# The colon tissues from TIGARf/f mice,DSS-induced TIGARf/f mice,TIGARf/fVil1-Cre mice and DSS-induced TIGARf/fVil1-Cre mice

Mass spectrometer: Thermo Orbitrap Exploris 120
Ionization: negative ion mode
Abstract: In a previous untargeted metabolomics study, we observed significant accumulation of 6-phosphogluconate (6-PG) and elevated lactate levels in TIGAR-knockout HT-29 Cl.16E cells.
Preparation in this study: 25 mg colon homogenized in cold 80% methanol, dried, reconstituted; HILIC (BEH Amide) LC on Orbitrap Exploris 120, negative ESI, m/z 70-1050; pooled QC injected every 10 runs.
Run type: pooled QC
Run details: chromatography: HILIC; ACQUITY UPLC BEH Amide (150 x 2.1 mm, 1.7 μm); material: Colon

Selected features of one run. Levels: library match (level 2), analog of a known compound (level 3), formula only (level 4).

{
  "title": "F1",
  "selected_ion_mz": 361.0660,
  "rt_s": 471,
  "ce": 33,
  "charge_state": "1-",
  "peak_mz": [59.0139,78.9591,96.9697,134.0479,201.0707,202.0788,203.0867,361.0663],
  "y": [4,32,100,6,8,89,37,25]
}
Unassigned.

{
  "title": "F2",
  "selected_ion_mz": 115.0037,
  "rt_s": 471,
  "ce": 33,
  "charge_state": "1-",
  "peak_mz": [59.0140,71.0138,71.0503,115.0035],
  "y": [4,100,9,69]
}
Ion formula C4H3O4-; adduct and structure open. Estimated probability 1.00.
Peaks:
59.0140 C2H3O2- (loss of C2O2)
71.0138 C3H3O2- (loss of CO2)
115.0035 C4H3O4- (precursor)

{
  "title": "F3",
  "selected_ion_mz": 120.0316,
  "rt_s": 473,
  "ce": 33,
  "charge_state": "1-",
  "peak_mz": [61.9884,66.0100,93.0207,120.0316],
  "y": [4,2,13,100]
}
Ion formula C4H2N5-; adduct and structure open. Estimated probability 1.00.

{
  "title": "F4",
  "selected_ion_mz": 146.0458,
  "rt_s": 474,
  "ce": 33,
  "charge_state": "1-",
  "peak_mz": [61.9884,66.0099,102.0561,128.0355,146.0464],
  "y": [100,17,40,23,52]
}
Ion formula C5H8NO4-; adduct and structure open. Class: Carboxylic acids and derivatives. Estimated probability 1.00.
Peaks:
102.0561 C4H8NO2- (loss of CO2)
128.0355 C5H6NO3- (loss of H2O)
146.0464 C5H8NO4- (precursor)

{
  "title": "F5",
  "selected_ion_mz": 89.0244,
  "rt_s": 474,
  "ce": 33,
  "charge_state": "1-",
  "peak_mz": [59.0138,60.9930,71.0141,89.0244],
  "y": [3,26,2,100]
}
Likely formula C3H6O3 ([M-H]-, ion C3H5O3-). Estimated probability 0.97.
Candidates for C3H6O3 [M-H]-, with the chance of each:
0.36 Lactic acid, CC(O)C(=O)O
0.14 Dihydroxyacetone, O=C(CO)CO
0.09 oxetane-2,2-diol, OC1(O)CCO1
0.07 3-hydroxypropionic acid, O=C(O)CCO
0.06 prop-2-ene-1,1,1-triol, C=CC(O)(O)O
0.28 not listed
Peaks:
59.0138 C2H3O2- (loss of CH2O)
60.9930 CHO3- (loss of C2H4)
71.0141 C3H3O2- (loss of H2O)
89.0244 C3H5O3- (precursor)

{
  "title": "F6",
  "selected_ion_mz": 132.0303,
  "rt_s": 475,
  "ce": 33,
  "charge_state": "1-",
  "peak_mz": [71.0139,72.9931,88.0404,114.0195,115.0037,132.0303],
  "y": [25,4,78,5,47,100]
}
Aspartic acid, NC(CC(=O)O)C(=O)O; C4H7NO4, [M-H]-. No standard was run. Class: Carboxylic acids and derivatives. Estimated probability 0.94.
Candidates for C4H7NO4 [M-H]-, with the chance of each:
0.94 Aspartic acid, NC(CC(=O)O)C(=O)O
0.06 not listed
Peaks:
71.0139 C3H3O2- (loss of CH3NO2)
72.9931 C2HO3- (loss of C2H5NO)
88.0404 C3H6NO2- (loss of CO2)
114.0195 C4H4NO3- (loss of H2O)
115.0037 C4H3O4- (loss of NH3)
132.0303 C4H6NO4- (precursor)

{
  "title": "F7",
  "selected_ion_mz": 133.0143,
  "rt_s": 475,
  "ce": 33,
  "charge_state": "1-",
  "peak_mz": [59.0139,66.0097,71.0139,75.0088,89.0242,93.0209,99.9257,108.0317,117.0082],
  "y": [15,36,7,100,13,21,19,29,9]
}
Likely formula C4H6O5 ([M-H]-, ion C4H5O5-). Estimated probability 0.92.
Candidates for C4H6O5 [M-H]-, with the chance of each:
0.05 (2-hydroxyacetyl) 2-hydroxyacetate, O=C(CO)OC(=O)CO
0.05 Diglycolic acid, O=C(O)COCC(=O)O
0.90 not listed
Peaks:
59.0139 C2H3O2- (loss of C2H2O3)
71.0139 C3H3O2- (loss of CH2O3)
75.0088 C2H3O3- (loss of C2H2O2)
89.0242 C3H5O3- (loss of CO2)

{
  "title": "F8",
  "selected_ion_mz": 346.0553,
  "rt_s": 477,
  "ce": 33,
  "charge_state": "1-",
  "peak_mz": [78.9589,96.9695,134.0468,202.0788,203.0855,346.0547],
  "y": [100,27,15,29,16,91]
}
[M-H]- of C10H14N5O7P. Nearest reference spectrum adenosine 5'-monophosphate, c12ncnc(N)c1ncn2C1OC(COP(=O)(O)O)C(O)C1O; the fit is partial, so an isomer is as likely. The isomer 3'-AMP (Nc1ncnc2c1ncn2C1OC(CO)C(OP(=O)(O)O)C1O) fits about as well. Class: Nucleosides, nucleotides, and analogues / Purine nucleotides.
Peaks:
78.9589 O3P-
96.9695 H2O4P-
346.0547 C10H13N5O7P- (precursor)

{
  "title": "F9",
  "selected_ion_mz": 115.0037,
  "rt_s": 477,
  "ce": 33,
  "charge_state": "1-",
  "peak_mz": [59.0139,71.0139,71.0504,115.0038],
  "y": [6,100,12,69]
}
Ion formula C4H3O4-; adduct and structure open. Estimated probability 1.00.
Peaks:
59.0139 C2H3O2- (loss of C2O2)
71.0139 C3H3O2- (loss of CO2)
115.0038 C4H3O4- (precursor)

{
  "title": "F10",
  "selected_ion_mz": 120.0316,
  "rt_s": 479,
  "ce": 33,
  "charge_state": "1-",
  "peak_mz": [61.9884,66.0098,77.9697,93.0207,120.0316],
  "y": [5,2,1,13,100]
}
Ion formula C4H2N5-; adduct and structure open. Estimated probability 1.00.

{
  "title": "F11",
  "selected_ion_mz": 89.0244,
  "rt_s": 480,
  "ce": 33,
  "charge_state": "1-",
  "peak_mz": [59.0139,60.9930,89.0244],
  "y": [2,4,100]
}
Likely formula C3H6O3 ([M-H]-, ion C3H5O3-). Estimated probability 0.97.
Candidates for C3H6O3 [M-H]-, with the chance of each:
0.17 3-hydroxypropionic acid, O=C(O)CCO
0.07 Methoxyacetic acid, COCC(=O)O
0.07 Lactic acid, CC(O)C(=O)O
0.05 monoethyl carbonate, CCOC(=O)O
0.05 Dihydroxyacetone, O=C(CO)CO
0.59 not listed
Peaks:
59.0139 C2H3O2- (loss of CH2O)
60.9930 CHO3- (loss of C2H4)
89.0244 C3H5O3- (precursor)

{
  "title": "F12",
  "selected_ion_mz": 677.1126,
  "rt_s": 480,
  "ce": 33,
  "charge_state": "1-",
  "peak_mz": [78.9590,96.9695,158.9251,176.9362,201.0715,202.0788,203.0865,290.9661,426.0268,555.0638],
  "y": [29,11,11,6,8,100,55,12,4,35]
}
No confident match or formula.

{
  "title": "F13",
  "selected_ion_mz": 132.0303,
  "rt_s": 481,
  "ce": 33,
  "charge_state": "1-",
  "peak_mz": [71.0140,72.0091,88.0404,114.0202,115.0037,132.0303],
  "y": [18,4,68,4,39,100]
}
Aspartic acid, NC(CC(=O)O)C(=O)O; C4H7NO4, [M-H]-. No standard was run. Class: Carboxylic acids and derivatives. Estimated probability 0.97.
Candidates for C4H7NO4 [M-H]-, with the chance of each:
0.97 Aspartic acid, NC(CC(=O)O)C(=O)O
0.03 not listed
Peaks:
71.0140 C3H3O2- (loss of CH3NO2)
72.0091 C2H2NO2- (loss of C2H4O2)
88.0404 C3H6NO2- (loss of CO2)
114.0202 C4H4NO3- (loss of H2O)
115.0037 C4H3O4- (loss of NH3)
132.0303 C4H6NO4- (precursor)

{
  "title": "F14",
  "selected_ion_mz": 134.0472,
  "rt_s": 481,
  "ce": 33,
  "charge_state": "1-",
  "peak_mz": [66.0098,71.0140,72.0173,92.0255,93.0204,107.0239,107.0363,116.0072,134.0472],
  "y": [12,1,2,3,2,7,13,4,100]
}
Ion formula C5H4N5-; adduct and structure open. Estimated probability 1.00.
Peaks:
92.0255 C4H2N3- (loss of CH2N2)
107.0363 C4H3N4- (loss of HCN)
134.0472 C5H4N5- (precursor)

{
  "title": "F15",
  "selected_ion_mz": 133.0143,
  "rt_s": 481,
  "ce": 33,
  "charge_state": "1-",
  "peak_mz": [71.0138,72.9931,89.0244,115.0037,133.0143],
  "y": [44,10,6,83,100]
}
Neutral formula C4H6O5 ([M-H]-); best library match Malic acid, SMILES O=C(O)CC(O)C(=O)O. Isomers are not excluded. Belongs to Hydroxy acids and derivatives.
Peaks:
71.0138 C3H3O2- (loss of CH2O3)
72.9931 C2HO3- (loss of C2H4O2)
89.0244 C3H5O3- (loss of CO2)
115.0037 C4H3O4- (loss of H2O)
133.0143 C4H5O5- (precursor)

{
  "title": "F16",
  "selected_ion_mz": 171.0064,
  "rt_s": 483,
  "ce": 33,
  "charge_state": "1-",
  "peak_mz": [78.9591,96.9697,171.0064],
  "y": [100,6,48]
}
Likely formula C3H9O6P ([M-H]-, ion C3H8O6P-). Estimated probability 0.99.
Candidates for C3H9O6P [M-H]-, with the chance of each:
0.41 Glycerol 3-phosphate, O=P(O)(O)OCC(O)CO
0.15 Glycerol 2-phosphate, O=P(O)(O)OC(CO)CO
0.03 1,1-dihydroxypropan-2-yl dihydrogen phosphate, CC(OP(=O)(O)O)C(O)O
0.41 not listed
Peaks:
78.9591 O3P- (loss of C3H8O3)
96.9697 H2O4P- (loss of C3H6O2)
171.0064 C3H8O6P- (precursor)

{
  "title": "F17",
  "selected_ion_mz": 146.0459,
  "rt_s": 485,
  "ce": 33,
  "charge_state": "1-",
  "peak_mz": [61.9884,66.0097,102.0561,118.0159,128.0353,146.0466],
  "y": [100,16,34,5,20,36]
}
Ion formula C5H8NO4-; adduct and structure open. Class: Carboxylic acids and derivatives. Estimated probability 1.00.
Peaks:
102.0561 C4H8NO2- (loss of CO2)
128.0353 C5H6NO3- (loss of H2O)
146.0466 C5H8NO4- (precursor)

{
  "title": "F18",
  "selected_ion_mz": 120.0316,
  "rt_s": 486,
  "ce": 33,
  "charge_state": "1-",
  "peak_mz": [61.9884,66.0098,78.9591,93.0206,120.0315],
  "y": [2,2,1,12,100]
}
Ion formula C4H2N5-; adduct and structure open. Estimated probability 1.00.
